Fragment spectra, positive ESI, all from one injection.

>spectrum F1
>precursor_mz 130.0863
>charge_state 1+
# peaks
56.0500 <47> [C3H6N+]
60.0561 <23>
70.0655 <40>
71.0495 <31>
74.0967 <231> [C4H12N+]
83.0605 <458>
84.0445 <999> [C4H6NO+]
84.0809 <746> [C5H10N+]
85.0286 <59> [C4H5O2+]
85.0479 <32>
85.0843 <30>
102.0551 <38>
130.0864 <221> [C6H12NO2+ (precursor)]
$$$$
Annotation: Ion C6H12NO2+, likely [M+H]+ of C6H11NO2; structure open. tR 0.3 min.
Candidates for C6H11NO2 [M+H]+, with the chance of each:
  Pipecolic acid, O=C(O)C1CCCCN1: 0.34
  2-(prop-1-en-2-ylamino)propanoic acid, C=C(C)NC(C)C(=O)O: 0.07
  something else: 0.59

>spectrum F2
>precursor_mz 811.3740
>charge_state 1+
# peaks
83.0604 <64> [C4H7N2+]
110.0711 <999> [C5H8N3+]
159.0909 <120> [C10H11N2+]
165.0768 <79> [C7H9N4O+]
262.0124 <64>
296.1494 <153> [C15H22NO5+]
324.1458 <250> [C17H18N5O2+]
$$$$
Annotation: Ion formula C37H51N10O11+; adduct and structure open. tR 3.2 min.

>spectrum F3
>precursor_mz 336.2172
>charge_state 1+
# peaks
80.9480 <46>
133.0662 <45>
276.1965 <88> [C17H26NO2+]
304.1898 <282> [C18H26NO3+]
318.2067 <60> [C19H28NO3+]
336.2170 <999> [C19H30NO4+ (precursor)]
$$$$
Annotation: Ion C19H30NO4+, likely [M+H]+ of C19H29NO4; structure open. tR 3.8 min.
Candidates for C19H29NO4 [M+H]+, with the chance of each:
  methyl 12-(4-hydroxyanilino)-12-oxododecanoate, COC(=O)CCCCCCCCCCC(=O)Nc1ccc(O)cc1: 0.06
  CCCC(=O)C1=C(N2CCCCC2)CC(C)(C)C(C(=O)OC)C1=O: 0.04
  something else: 0.90

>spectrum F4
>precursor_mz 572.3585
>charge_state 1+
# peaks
109.1012 <56> [C8H13+]
133.1016 <46> [C10H13+]
136.0758 <649> [C8H10NO+]
159.1158 <49> [C12H15+]
165.0547 <561> [C9H9O3+]
182.0813 <999> [C9H12NO3+]
209.1321 <195> [C16H17+]
213.1635 <73> [C16H21+]
225.1639 <57> [C17H21+]
227.1428 <55> [C16H19O+]
319.2442 <262>
337.2523 <559> [C24H33O+]
338.2552 <65>
518.3275 <270> [C33H44NO4+]
$$$$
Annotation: Formula C33H49NO7, ion [M+H]+. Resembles Tyr-CA (CC(CCC(=O)NC(Cc1ccc(O)cc1)C(=O)O)C1CCC2C3C(O)CC4CC(O)CCC4(C)C3CC(O)C12C) but not peak for peak; possibly an isomer. Ambiguous: Tyr-aMCA (CC(CCC(=O)NC(Cc1ccc(O)cc1)C(=O)O)C1CCC2C3C(O)C(O)C4CC(O)CCC4(C)C3CCC12C) fits too. tR 4.7 min.

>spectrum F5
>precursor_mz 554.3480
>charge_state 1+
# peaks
136.0757 <720> [C8H10NO+ tyrosine immonium]
165.0546 <522> [C9H9O3+ from *C(Cc1ccc(O)cc1)C(=O)O]
182.0811 <999> [C9H12NO3+ from *NC(Cc1ccc(O)cc1)C(=O)O]
199.1478 <101> [C15H19+]
209.1333 <357> [C16H17+]
213.1640 <161> [C16H21+]
225.1637 <100> [C17H21+]
227.1430 <203> [C16H19O+]
227.1794 <154> [C17H23+]
264.1229 <114> [C14H18NO4+ from *C(C)CCC(=O)NC(Cc1ccc(O)cc1)C(=O)O]
319.2424 <323> [C24H31+]
337.2521 <638> [C24H33O+]
338.2550 <104>
518.3278 <282> [C33H44NO4+]
$$$$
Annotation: Tyr-CA, C33H49NO7, [M+H-H2O]+, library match (level 2). SMILES CC(CCC(=O)NC(Cc1ccc(O)cc1)C(=O)O)C1CCC2C3C(O)CC4CC(O)CCC4(C)C3CC(O)C12C. tR 4.7 min.

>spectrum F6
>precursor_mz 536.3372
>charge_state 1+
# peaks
95.0855 <85>
136.0757 <595> [C8H10NO+]
159.1169 <104> [C12H15+]
165.0546 <539> [C9H9O3+]
182.0812 <999> [C9H12NO3+]
199.1477 <122> [C15H19+]
209.1325 <281> [C16H17+]
213.1640 <168> [C16H21+]
227.1431 <187> [C16H19O+]
227.1791 <86> [C17H23+]
264.1227 <128> [C14H18NO4+]
319.2418 <318> [C24H31+]
337.2525 <619> [C24H33O+]
518.3254 <237> [C33H44NO4+]
$$$$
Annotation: [M+H-2H2O]+, C33H49NO7, CC(CCC(=O)NC(Cc1ccc(O)cc1)C(=O)O)C1CCC2C3C(O)CC4CC(O)CCC4(C)C3CC(O)C12C, Tyr-CA [level 2] Could also be Tyr-aMCA (CC(CCC(=O)NC(Cc1ccc(O)cc1)C(=O)O)C1CCC2C3C(O)C(O)C4CC(O)CCC4(C)C3CCC12C). tR 4.7 min.

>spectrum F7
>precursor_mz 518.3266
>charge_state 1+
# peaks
107.0856 <117> [C8H11+]
136.0758 <739> [C8H10NO+]
157.1012 <67> [C12H13+]
159.1172 <136> [C12H15+]
165.0547 <534> [C9H9O3+]
182.0813 <999> [C9H12NO3+]
209.1327 <341> [C16H17+]
213.1639 <181> [C16H21+]
227.1439 <210> [C16H19O+]
264.1233 <157> [C14H18NO4+]
293.2259 <66>
319.2418 <457> [C24H31+]
337.2523 <782> [C24H33O+]
518.3256 <241> [C33H44NO4+ (precursor)]
$$$$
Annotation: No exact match. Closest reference: Tyr-DCA, CC(CCC(=O)NC(Cc1ccc(O)cc1)C(=O)O)C1CCC2C3CCC4CC(O)CCC4(C)C3CC(O)C12C ([M+H-2H2O]+ 520.3421), shifted by -2.0157 (-H2). Ion formula C33H44NO4+. Treat the relationship as a lead only. Possibly an in-source product of F4. tR 4.7 min.

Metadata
Organism: Homo sapiens
Instrument: Q Exactive
Study design: Human blood plasma metabolomics from healthy volunteers studied under sleep conditions: baseline versus sleep-deprived/restricted (SCD) across two visits. Plasma was sampled at several times of day.
Sampling clock time: 5:20
Extract: methanol-water (4:1)
Method: C18 positive mode Q Exactive
Material: blood plasma
Time: Visit2
Clinical group: sleep deprivation
Title: ONR Primary - Human-Plasma
Tags: GNPS, metabolomics, sleep, humans
Repository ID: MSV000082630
